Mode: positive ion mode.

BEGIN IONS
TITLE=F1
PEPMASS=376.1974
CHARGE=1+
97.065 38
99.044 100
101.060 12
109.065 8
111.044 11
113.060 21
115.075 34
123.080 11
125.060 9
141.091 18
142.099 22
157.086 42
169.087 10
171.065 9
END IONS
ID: The ion is C17H30NO8+. tR 204 s.
Annotated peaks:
  171.065 C8H11O4+
  169.087 C9H13O3+
  157.086 C8H13O3+
  141.091 C8H13O2+
  125.060 C7H9O2+
  123.080 C8H11O+
  115.075 C6H11O2+
  113.060 C6H9O2+
  111.044 C6H7O2+
  109.065 C7H9O+
  101.060 C5H9O2+
  99.044 C5H7O2+
  97.065 C6H9O+

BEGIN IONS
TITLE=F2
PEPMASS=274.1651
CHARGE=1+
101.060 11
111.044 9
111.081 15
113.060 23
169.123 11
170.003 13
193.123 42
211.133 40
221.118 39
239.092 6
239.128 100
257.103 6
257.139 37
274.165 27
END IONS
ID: The ion is C13H24NO5+. tR 205 s.
Annotated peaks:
  274.165 C13H24NO5+ (precursor)
  257.139 C13H21O5+ loss of NH3
  239.128 C13H19O4+ loss of H2O + NH3
  221.118 C13H17O3+ loss of 2 H2O + NH3
  211.133 C12H19O3+ loss of CH5NO2
  193.123 C12H17O2+ loss of CH7NO3
  169.123 C10H17O2+ loss of C3H7NO3
  113.060 C6H9O2+ loss of C7H15NO3
  111.081 C7H11O+ loss of C6H13NO4
  111.044 C6H7O2+ loss of C7H17NO3
  101.060 C5H9O2+ loss of C8H15NO3

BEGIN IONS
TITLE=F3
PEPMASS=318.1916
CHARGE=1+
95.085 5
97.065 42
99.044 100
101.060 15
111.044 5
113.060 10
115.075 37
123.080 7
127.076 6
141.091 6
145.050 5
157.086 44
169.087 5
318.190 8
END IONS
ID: Likely formula C15H24O6 ([M+NH4]+, ion C15H28NO6+). tR 214 s.
Annotated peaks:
  318.190 C15H28NO6+ (precursor)
  169.087 C9H13O3+ loss of C6H15NO3
  157.086 C8H13O3+ loss of C7H15NO3
  145.050 C6H9O4+ loss of C9H19NO2
  141.091 C8H13O2+ loss of C7H15NO4
  127.076 C7H11O2+ loss of C8H17NO4
  123.080 C8H11O+ loss of C7H17NO5
  115.075 C6H11O2+
  113.060 C6H9O2+
  111.044 C6H7O2+
  101.060 C5H9O2+
  99.044 C5H7O2+
  97.065 C6H9O+
  95.085 C7H11+

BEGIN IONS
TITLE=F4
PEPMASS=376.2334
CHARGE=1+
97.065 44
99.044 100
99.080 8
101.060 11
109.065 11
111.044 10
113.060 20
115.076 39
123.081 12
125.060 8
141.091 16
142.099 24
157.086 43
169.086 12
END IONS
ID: Formula only (level 4): ion C18H34NO7+; adduct uncertain. tR 220 s.
Annotated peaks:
  169.086 C9H13O3+
  157.086 C8H13O3+
  141.091 C8H13O2+
  125.060 C7H9O2+
  123.081 C8H11O+
  115.076 C6H11O2+
  113.060 C6H9O2+
  111.044 C6H7O2+
  109.065 C7H9O+
  101.060 C5H9O2+
  99.080 C6H11O+
  99.044 C5H7O2+
  97.065 C6H9O+

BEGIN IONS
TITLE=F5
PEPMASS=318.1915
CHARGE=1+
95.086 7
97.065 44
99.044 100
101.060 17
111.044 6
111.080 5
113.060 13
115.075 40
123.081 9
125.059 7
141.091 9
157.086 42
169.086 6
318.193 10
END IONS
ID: The ion is C15H28NO6+. tR 227 s.
Annotated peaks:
  318.193 C15H28NO6+ (precursor)
  169.086 C9H13O3+ loss of C6H15NO3
  157.086 C8H13O3+ loss of C7H15NO3
  141.091 C8H13O2+ loss of C7H15NO4
  125.059 C7H9O2+ loss of C8H19NO4
  123.081 C8H11O+ loss of C7H17NO5
  115.075 C6H11O2+
  113.060 C6H9O2+
  111.080 C7H11O+
  111.044 C6H7O2+
  101.060 C5H9O2+
  99.044 C5H7O2+
  97.065 C6H9O+
  95.086 C7H11+

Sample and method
Acquired on: LTQ Velos ETD
Method: LC-MS/MS lipidomics positive mode
Run type: blank
Study: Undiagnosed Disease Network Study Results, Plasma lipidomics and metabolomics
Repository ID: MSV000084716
